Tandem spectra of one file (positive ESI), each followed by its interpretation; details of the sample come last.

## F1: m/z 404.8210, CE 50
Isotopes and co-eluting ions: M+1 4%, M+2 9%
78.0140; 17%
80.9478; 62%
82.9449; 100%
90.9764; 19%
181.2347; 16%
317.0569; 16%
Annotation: Unknown. RT = 503 s

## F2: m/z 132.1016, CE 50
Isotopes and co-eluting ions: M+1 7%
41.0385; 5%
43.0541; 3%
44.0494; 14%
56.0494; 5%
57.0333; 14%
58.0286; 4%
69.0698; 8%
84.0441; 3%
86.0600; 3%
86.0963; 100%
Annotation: Formula C6H13NO2, ion [M+H]+. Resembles Leucine (O=C(O)C(N)CC(C)C) but not peak for peak; possibly an isomer. Could also be Norleucine (CCCCC(N)C(=O)O). Class: Carboxylic acids and derivatives. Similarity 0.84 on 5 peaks. RT = 503 s.
Annotated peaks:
41.0385 C3H5+ (loss of C3H9NO2)
43.0541 C3H7+ (loss of C3H7NO2)
44.0494 C2H6N+ (loss of C4H8O2)
69.0698 C5H9+ (loss of CH5NO2)
86.0963 C5H12N+ (loss of CH2O2)

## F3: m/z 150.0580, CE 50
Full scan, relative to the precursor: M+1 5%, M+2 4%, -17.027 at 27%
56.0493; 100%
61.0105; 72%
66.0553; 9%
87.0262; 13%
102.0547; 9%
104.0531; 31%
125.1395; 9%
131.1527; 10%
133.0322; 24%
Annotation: [M+H]+ of Methionine (C5H11NO2S); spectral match. CSCCC(N)C(=O)O. Compound class: Organic acids and derivatives > Carboxylic acids and derivatives. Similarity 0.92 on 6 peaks. RT = 504 s.
Annotated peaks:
56.0493 C3H6N+ (loss of C2H6O2S)
61.0105 C2H5S+ (loss of C3H7NO2)
87.0262 C4H7S+ (loss of CH5NO2)
102.0547 C4H8NO2+ (loss of CH4S)
104.0531 C4H10NS+ (loss of CH2O2)
133.0322 C5H9O2S+ (loss of NH3)

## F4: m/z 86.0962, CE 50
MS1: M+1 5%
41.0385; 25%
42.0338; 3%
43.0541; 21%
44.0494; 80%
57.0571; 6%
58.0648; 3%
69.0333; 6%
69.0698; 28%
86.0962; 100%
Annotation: Ion formula C5H12N+; adduct and structure open. May be an in-source fragment. Estimated probability 1.00. RT = 504 s.
Annotated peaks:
41.0385 C3H5+ (loss of C2H7N)
43.0541 C3H7+ (loss of C2H5N)
44.0494 C2H6N+ (loss of C3H6)
69.0698 C5H9+ (loss of NH3)
86.0962 C5H12N+ (precursor)

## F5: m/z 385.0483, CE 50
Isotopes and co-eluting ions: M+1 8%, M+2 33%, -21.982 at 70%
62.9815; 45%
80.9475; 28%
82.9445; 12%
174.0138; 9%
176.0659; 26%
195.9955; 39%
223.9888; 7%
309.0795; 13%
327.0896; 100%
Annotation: Unknown. RT = 505 s

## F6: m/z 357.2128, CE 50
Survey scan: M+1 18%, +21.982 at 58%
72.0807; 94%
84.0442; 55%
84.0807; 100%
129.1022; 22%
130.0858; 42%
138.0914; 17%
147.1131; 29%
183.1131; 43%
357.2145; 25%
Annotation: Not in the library, but it fragments like PyroGlu-Pro-Lys (NCCCCC(NC(=O)C1CCCN1C(=O)C1CCC(=O)N1)C(=O)O) offset by +2.0157 = +H2. Ion C16H29N4O5+, neutral C16H28N4O5. Likely change: two more hydrogens (a reduced form). The link is tentative. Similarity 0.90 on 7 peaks. RT = 506 s.
Annotated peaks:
72.0807 C4H10N+
84.0442 C4H6NO+
84.0807 C5H10N+
129.1022 C6H13N2O+
130.0858 C6H12NO2+
147.1131 C6H15N2O2+
183.1131 C9H15N2O2+ (loss of C7H14N2O3)
357.2145 C16H29N4O5+ (precursor)

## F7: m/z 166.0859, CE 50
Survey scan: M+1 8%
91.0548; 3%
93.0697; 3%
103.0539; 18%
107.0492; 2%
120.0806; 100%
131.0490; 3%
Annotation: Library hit: Phenylalanine; C9H11NO2; [M+H]+; NC(Cc1ccccc1)C(=O)O. RT = 506 s.
Annotated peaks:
91.0548 C7H7+ (loss of C2H5NO2)
93.0697 C7H9+ (loss of C2H3NO2)
103.0539 C8H7+ (loss of CH5NO2)
107.0492 C7H7O+ (loss of C2H5NO)
120.0806 C8H10N+ (loss of CH2O2)
131.0490 C9H7O+ (loss of H2O + NH3)

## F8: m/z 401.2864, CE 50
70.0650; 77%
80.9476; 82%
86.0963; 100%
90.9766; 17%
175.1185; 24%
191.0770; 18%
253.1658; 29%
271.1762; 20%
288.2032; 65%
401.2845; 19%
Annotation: [M+H]+ of C18H36N6O4: isoleucylleucylarginine, CCC(C)C(N)C(=O)NC(CC(C)C)C(=O)NC(CCCN=C(N)N)C(=O)O, or an isomer much like it. Estimated probability 0.92. RT = 506 s.
Annotated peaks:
70.0650 C4H8N+
86.0963 C5H12N+
175.1185 C6H15N4O2+
191.0770 C5H11N4O4+
253.1658 C12H21N4O2+ (loss of C6H16N2O2)
271.1762 C12H23N4O3+ (loss of C6H14N2O)
288.2032 C12H26N5O3+ (loss of C6H11NO)
401.2845 C18H37N6O4+ (precursor)

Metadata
Source: Escherichia coli
Mass spectrometer: Thermo Orbitrap Exploris 240
Strain: clinical isolate
Material: culture supernatant
Time: 4 h
Dose: 4x MIC
Project: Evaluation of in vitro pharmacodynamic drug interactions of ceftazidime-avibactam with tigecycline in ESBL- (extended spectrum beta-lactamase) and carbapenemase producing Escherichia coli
